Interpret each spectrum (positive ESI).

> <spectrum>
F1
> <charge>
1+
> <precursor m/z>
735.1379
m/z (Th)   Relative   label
379.0633   100.00
147.0428   36.04      C9H7O2+
233.0256   26.42      C6H10NaO8+
380.0651   15.45
234.0332   4.45
554.0918   3.68
169.0243   2.95
148.0471   2.26
267.0062   2.08
423.0063   2.01
570.0490   2.01
Assignment: The ion is C30H32NaO20+. Eluted at 1.4 min.

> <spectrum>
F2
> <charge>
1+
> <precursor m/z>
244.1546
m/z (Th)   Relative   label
244.1518   100.00     precursor
85.0290    39.31      C4H5O2+
185.0783   34.74
189.0536   26.32
159.0446   11.15
98.9758    10.97
186.0745   10.78      C8H12NO4+
175.0431   8.04
215.0691   7.68
229.0972   7.13
83.0469    6.58
131.0452   6.58
209.0394   6.58
144.0999   6.22
219.0052   6.22
241.7458   6.22
188.0394   6.03
232.0414   5.67
Assignment: Lipid: CAR 5:1 (C12H21NO4, [M+H]+). Double-bond position and branching are not determined. Eluted at 1.4 min.

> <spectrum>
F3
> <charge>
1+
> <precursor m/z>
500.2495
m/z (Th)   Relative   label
302.1739   100.00     C18H24NO3+
320.1854   64.60      C18H26NO4+
482.2394   55.96      C24H36NO9+
214.1199   47.78
464.2227   47.56      C24H34NO8+
321.1889   44.70      C15H29O7+
284.1637   39.16
262.1446   37.62      C15H20NO3+
230.1174   31.42      C14H16NO2+
182.0926   30.54
256.1759   29.20
244.1351   25.88
232.1320   22.79      C14H18NO2+
215.1227   21.90
193.0494   21.02      C10H9O4+
483.2513   18.81
144.0790   18.58      C10H10N+
181.0885   17.92
Assignment: Ion C24H38NO10+, likely [M+H]+ of C24H37NO10; structure open. Eluted at 1.9 min.

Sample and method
Organism or sample type: Citrus sinensis
Acquired on: maXis 4G
Preparation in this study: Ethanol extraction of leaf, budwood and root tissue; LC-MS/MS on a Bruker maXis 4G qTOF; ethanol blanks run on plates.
Strain: Hamlin scion
Health: Sick
Material: Roots
Genotype: rootstock Swingle
Extract: ethanol
Setting: orchard grove
Disease rating: 3
Data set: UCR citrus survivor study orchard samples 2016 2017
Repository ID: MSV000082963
